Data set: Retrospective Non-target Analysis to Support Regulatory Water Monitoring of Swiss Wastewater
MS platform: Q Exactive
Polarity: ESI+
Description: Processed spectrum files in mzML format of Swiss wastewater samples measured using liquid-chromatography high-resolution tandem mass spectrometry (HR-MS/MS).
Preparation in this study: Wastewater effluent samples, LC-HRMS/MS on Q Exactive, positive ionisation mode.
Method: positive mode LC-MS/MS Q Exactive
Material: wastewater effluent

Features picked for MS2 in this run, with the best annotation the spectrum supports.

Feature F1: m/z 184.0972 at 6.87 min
93.0702; 33 C7H9+ loss of C2H5NO3 | 108.9614; 30 | 111.0444; 100 C6H7O2+ loss of C3H7NO | 121.0655; 43 C8H9O+ loss of CH5NO2 | 125.0602; 81 C7H9O2+ loss of C2H5NO | 139.0759; 36 C8H11O2+ loss of CH3NO | 149.0604; 38 C9H9O2+ loss of H2O + NH3 | 167.0536; 37 |
167.0705; 50 C9H11O3+ loss of NH3 | 170.0800; 94
Likely formula C9H10O3 ([M+NH4]+, ion C9H14NO3+). (p = 0.90)

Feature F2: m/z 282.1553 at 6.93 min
70.0652; 7 | 98.0603; 5 | 114.0917; 5 | 132.1020; 7 | 158.1181; 5 C8H16NO2+ | 176.1282; 8 C8H18NO3+ | 199.1088; 3 | 220.1548; 100 C10H22NO4+ loss of CH2O3 |
264.1269; 2
The ion is best explained as C11H24NO7+.

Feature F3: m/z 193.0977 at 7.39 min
58.0655; 29 C3H8N+ | 84.9598; 9 | 96.0685; 7 | 107.0492; 5 C7H7O+ loss of C3H6N2O | 132.1023; 9 | 135.0444; 100 C8H7O2+ loss of C2H6N2 | 148.0758; 7 C9H10NO+ loss of CH3NO | 158.0986; 8 |
176.0706; 11 C10H10NO2+ loss of NH3 | 181.0361; 7
Composition C10H13N2O2+; not identified further. (p = 0.95)

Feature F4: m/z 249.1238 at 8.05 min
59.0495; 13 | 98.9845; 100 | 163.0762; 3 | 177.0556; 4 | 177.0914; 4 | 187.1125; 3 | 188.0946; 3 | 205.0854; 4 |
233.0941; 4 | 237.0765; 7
Unassigned.

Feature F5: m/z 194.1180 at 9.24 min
81.0337; 91 C5H5O+ | 82.0653; 27 C5H8N+ | 110.0605; 61 C6H8NO+ loss of C5H8O | 128.0710; 100 C6H10NO2+ loss of C5H6 | 136.0761; 40 C8H10NO+ loss of C3H6O | 139.0703; 16 | 150.0919; 47 C9H12NO+ loss of C2H4O | 164.0445; 17 |
168.1023; 16 C9H14NO2+ loss of C2H2 | 178.0862; 100 C10H12NO2+ loss of CH4
Composition C11H16NO2+; not identified further. (p = 0.94)

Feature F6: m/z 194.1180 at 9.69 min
108.0446; 36 C6H6NO+ loss of C5H10O | 126.0556; 36 C6H8NO2+ loss of C5H8 | 136.0755; 35 C8H10NO+ loss of C3H6O | 139.0706; 92 | 150.0915; 58 C9H12NO+ loss of C2H4O | 151.0752; 27 C9H11O2+ loss of C2H5N | 164.0440; 27 | 178.0862; 100 C10H12NO2+ loss of CH4 |
178.9757; 62 | 182.0823; 46
Composition C11H16NO2+; not identified further. (p = 0.93)

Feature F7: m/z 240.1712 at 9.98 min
130.0868; 10 C6H12NO2+ | 149.0599; 6 | 151.0758; 7 C9H11O2+ loss of C3H11N3 | 164.0054; 28 | 194.1172; 21 C11H16NO2+ loss of CH6N2 | 195.1503; 7 C11H19N2O+ loss of CH3NO | 196.1338; 100 C11H18NO2+ loss of CH4N2 | 197.1079; 13 |
208.1340; 8 | 240.1714; 69 C12H22N3O2+ (precursor)
Composition C12H22N3O2+; not identified further. (p = 0.96)

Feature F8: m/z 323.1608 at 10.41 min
83.0603; 52 C4H7N2+ | 86.0968; 100 C5H12N+ | 91.0544; 46 C7H7+ | 96.0684; 56 | 103.0392; 53 C4H7O3+ | 103.9167; 22 | 104.0426; 24 | 191.0816; 62 C10H11N2O2+ |
226.9193; 25 | 233.1648; 46 C14H21N2O+ loss of C2H2O4
Likely formula C16H22N2O5 ([M+H]+, ion C16H23N2O5+). (p = 0.91)
